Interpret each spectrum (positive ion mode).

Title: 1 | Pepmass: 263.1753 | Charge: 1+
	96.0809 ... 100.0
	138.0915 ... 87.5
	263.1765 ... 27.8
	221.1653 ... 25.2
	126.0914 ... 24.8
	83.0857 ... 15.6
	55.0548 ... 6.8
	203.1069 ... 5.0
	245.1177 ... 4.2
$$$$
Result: Ion formula probably C15H23N2O2+. Estimated probability 0.58. Elutes at 209 s.
Fragment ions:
  55.0548: C4H7+
  83.0857: C6H11+
  96.0809: C6H10N+
  126.0914: C7H12NO+
  138.0915: C8H12NO+
  203.1069: C13H15O2+
  221.1653: C13H21N2O+
  263.1765: precursor

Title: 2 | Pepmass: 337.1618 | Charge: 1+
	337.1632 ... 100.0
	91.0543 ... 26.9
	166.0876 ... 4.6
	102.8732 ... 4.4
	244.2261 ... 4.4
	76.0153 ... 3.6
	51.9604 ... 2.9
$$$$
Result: No annotation. Elutes at 203 s.

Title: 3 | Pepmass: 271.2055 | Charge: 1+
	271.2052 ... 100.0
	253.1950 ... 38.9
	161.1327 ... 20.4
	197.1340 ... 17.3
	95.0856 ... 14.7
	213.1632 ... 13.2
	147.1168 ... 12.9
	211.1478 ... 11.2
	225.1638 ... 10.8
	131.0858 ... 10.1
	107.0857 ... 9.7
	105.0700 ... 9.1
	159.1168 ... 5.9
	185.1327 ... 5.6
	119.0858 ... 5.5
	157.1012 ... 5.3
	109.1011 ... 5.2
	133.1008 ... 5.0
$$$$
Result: Composition C19H27O+; not identified further. Likely class: Steroids and steroid derivatives. Estimated probability 1.00. Elutes at 208 s.
Fragment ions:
  95.0856: C7H11+
  105.0700: C8H9+
  107.0857: C8H11+
  109.1011: C8H13+
  119.0858: C9H11+
  131.0858: C10H11+
  133.1008: C10H13+
  147.1168: C11H15+
  157.1012: C12H13+
  159.1168: C12H15+
  161.1327: C12H17+
  185.1327: C14H17+
  211.1478: C16H19+
  213.1632: C16H21+
  225.1638: C17H21+
  253.1950: C19H25+
  271.2052: precursor
Ranked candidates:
  0.30 Dehydroepiandrosterone, CC12CCC3C(CC=C4CC(O)CCC43C)C1CCC2=O as [M+H-H2O]+
  0.07 CC12CCCC=C1CCC1C2=CCC2(C)C(=O)CCC12 as [M+H]+
  0.05 CC12CCC3C(C(O)C=C4CCCCC43C)C1CCC2=O as [M+H-H2O]+
  0.04 CC12CCC3C(CC=C4CCCC(O)C43C)C1CCC2=O as [M+H-H2O]+
  0.03 CC12CCC3C(CC=C4CCC(O)CC43C)C1CCC2=O as [M+H-H2O]+
  0.51 none of these

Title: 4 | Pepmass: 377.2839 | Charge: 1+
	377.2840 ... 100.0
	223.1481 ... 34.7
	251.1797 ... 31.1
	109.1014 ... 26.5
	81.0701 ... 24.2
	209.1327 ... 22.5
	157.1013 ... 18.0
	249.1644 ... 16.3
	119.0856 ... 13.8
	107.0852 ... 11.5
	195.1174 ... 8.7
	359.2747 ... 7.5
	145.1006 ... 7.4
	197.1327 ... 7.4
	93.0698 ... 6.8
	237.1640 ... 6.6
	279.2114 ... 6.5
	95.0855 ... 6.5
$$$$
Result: Composition C27H37O+; not identified further. Likely class: Steroids and steroid derivatives. Estimated probability 0.92. Elutes at 203 s.
Fragment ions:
  81.0701: C6H9+
  93.0698: C7H9+
  95.0855: C7H11+
  107.0852: C8H11+
  109.1014: C8H13+
  119.0856: C9H11+
  145.1006: C11H13+
  157.1013: C12H13+
  195.1174: C15H15+
  197.1327: C15H17+
  209.1327: C16H17+
  223.1481: C17H19+
  237.1640: C18H21+
  249.1644: C19H21+
  251.1797: C19H23+
  279.2114: C21H27+
  359.2747: C27H35+
  377.2840: precursor

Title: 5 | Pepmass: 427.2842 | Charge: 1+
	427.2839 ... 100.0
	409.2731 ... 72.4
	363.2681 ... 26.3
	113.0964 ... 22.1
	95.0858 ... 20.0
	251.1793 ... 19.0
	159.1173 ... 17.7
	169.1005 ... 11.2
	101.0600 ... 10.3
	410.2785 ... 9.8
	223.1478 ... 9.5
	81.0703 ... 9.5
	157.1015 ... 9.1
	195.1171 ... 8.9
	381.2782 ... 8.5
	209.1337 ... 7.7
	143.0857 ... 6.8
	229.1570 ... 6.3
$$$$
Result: Composition C27H39O4+; not identified further. Estimated probability 1.00. Elutes at 208 s.
Fragment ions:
  81.0703: C6H9+
  95.0858: C7H11+
  101.0600: C5H9O2+
  113.0964: C7H13O+
  143.0857: C11H11+
  157.1015: C12H13+
  159.1173: C12H15+
  169.1005: C13H13+
  195.1171: C15H15+
  209.1337: C16H17+
  223.1478: C17H19+
  251.1793: C19H23+
  363.2681: C26H35O+
  381.2782: C26H37O2+
  409.2731: C27H37O3+
  427.2839: precursor

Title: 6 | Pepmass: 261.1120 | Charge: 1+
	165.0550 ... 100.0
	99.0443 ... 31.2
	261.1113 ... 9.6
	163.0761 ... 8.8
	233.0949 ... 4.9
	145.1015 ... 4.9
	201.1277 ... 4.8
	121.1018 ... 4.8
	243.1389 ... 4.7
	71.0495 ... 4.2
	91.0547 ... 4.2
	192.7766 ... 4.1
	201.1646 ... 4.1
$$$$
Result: Composition C15H17O4+; not identified further. Estimated probability 0.99. Elutes at 204 s.
Fragment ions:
  71.0495: C4H7O+
  91.0547: C7H7+
  99.0443: C5H7O2+
  121.1018: C9H13+
  145.1015: C11H13+
  163.0761: C10H11O2+
  165.0550: C9H9O3+
  261.1113: precursor

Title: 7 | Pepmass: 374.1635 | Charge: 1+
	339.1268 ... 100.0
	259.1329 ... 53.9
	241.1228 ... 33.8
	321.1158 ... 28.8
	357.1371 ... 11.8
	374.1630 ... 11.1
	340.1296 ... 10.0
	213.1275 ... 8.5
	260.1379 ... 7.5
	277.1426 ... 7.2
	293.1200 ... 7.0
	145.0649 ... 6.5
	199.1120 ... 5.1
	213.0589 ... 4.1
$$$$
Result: Composition C17H28NO6S+; not identified further. Estimated probability 0.98. Elutes at 207 s.
Fragment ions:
  145.0649: C10H9O+
  199.1120: C14H15O+
  213.0589: C10H13O3S+
  213.1275: C15H17O+
  241.1228: C16H17O2+
  259.1329: C16H19O3+
  277.1426: C16H21O4+
  293.1200: C16H21O3S+
  321.1158: C17H21O4S+
  339.1268: C17H23O5S+
  357.1371: C17H25O6S+
  374.1630: precursor

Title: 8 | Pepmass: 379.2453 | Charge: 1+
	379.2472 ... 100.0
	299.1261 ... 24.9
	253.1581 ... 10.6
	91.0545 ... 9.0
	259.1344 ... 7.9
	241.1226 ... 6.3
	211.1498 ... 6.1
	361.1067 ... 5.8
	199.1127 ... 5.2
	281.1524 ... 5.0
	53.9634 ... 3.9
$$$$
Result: Not annotated. Elutes at 207 s.

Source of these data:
Organism or sample type: Rattus norvegicus
MS platform: Q Exactive
Preparation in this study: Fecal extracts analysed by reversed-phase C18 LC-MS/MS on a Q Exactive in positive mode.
Treatment: prebiotic diet
Setting: normal light-dark cycle
Material: feces
Dataset: ONR Primary - Rat - fecal
